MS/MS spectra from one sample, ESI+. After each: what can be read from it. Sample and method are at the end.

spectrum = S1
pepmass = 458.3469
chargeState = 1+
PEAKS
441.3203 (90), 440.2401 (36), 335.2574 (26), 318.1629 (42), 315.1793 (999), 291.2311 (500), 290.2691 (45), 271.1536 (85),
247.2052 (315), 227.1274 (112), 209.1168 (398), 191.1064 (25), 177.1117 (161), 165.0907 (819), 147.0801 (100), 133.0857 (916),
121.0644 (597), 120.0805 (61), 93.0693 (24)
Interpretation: Likely formula C25H44O6 ([M+NH4]+, ion C25H48NO6+). Likely class: Benzene and substituted derivatives. Retention 7.1 min.
Assigned peaks: 121.0644: C8H9O+; 147.0801: C10H11O+; 165.0907: C10H13O2+; 209.1168: C12H17O3+; 227.1274: C12H19O4+; 247.2052: C17H27O+; 271.1536: C14H23O5+; 315.1793: C16H27O6+; 441.3203: C25H45O6+ (NH3 lost)
Candidates for C25H44O6 [M+NH4]+, with the chance of each: CCCCCCC(C)(C)c1ccc(OCCOCCOCCOCCOCCO)cc1 (0.43); CCCCCCCCCc1ccc(OCCOCCOCCOCCOCCO)cc1 (0.11); CCCCCC(C)(CC)c1ccc(OCCOCCOCCOCCOCCO)cc1 (0.04); CCC(C)CCC(CC)c1ccc(OCCOCCOCCOCCOCCO)cc1 (0.04); other (0.38)

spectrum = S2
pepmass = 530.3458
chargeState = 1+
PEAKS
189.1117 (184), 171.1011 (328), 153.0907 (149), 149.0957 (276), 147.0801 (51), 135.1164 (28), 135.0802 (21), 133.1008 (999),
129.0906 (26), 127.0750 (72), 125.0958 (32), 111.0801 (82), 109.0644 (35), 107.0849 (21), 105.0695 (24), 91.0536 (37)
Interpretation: Ion formula C31H48NO6+; adduct and structure open. Retention 7.5 min.
Assigned peaks: 111.0801: C7H11O+; 127.0750: C7H11O2+; 133.1008: C10H13+; 147.0801: C10H11O+; 149.0957: C10H13O+; 153.0907: C9H13O2+; 171.1011: C9H15O3+; 189.1117: C9H17O4+

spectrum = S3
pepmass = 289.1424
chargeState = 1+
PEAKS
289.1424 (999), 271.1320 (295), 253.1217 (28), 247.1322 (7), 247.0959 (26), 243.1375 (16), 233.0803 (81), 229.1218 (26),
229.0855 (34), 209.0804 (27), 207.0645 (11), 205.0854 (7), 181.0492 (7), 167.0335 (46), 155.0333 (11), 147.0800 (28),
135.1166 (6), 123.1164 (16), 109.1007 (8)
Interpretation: Ion formula C17H21O4+; adduct and structure open. Retention 9.0 min.
Assigned peaks: 123.1164: C9H15+; 147.0800: C10H11O+; 167.0335: C8H7O4+; 209.0804: C11H13O4+ (C6H8 lost); 229.0855: C14H13O3+ (C3H8O lost); 229.1218: C15H17O2+ (C2H4O2 lost); 233.0803: C13H13O4+ (C4H8 lost); 243.1375: C16H19O2+ (CH2O2 lost); 247.0959: C14H15O4+ (C3H6 lost); 253.1217: C17H17O2+ (2 H2O lost); 271.1320: C17H19O3+ (H2O lost); 289.1424: C17H21O4+ (precursor)

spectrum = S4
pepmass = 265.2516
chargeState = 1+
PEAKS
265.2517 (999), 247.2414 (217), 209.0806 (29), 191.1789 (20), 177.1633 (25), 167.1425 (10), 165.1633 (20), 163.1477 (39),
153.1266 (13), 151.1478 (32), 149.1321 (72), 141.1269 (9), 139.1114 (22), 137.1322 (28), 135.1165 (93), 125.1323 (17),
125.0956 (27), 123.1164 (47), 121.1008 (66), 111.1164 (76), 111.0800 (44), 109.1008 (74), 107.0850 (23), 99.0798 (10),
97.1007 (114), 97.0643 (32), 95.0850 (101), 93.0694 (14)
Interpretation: Ion formula C18H33O+; adduct and structure open. Retention 10.3 min.
Assigned peaks: 93.0694: C7H9+; 95.0850: C7H11+; 97.0643: C6H9O+; 97.1007: C7H13+; 99.0798: C6H11O+; 107.0850: C8H11+; 109.1008: C8H13+; 111.0800: C7H11O+; 111.1164: C8H15+; 121.1008: C9H13+; 123.1164: C9H15+; 125.0956: C8H13O+; 125.1323: C9H17+; 135.1165: C10H15+; 137.1322: C10H17+; 139.1114: C9H15O+; 141.1269: C9H17O+; 149.1321: C11H17+; 151.1478: C11H19+; 153.1266: C10H17O+; 163.1477: C12H19+; 165.1633: C12H21+; 167.1425: C11H19O+ (C7H14 lost); 177.1633: C13H21+ (C5H12O lost); 191.1789: C14H23+ (C4H10O lost); 247.2414: C18H31+ (H2O lost); 265.2517: C18H33O+ (precursor)

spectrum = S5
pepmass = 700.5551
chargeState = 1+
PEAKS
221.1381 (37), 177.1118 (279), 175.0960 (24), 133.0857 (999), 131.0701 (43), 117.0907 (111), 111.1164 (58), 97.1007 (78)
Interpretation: Likely formula C36H74O11 ([M+NH4]+, ion C36H78NO11+). Retention 10.3 min.
Assigned peaks: 97.1007: C7H13+; 111.1164: C8H15+; 117.0907: C6H13O2+; 131.0701: C6H11O3+; 133.0857: C6H13O3+; 177.1118: C8H17O4+
Candidates for C36H74O11 [M+NH4]+, with the chance of each: CCCCCCCCCCCCCCCCOCCOCCOCCOCCOCCOCCOCCOCCOCCOCCO (0.50); other (0.50)

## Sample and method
Source given for the study: soil microbial community
MS platform: LTQ Orbitrap Velos Pro
Study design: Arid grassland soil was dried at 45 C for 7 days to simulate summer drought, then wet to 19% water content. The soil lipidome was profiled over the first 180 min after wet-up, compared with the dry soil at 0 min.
Material: arid grassland soil
Method: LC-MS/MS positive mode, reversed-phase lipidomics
Time: 30 min after wet-up
Treatment: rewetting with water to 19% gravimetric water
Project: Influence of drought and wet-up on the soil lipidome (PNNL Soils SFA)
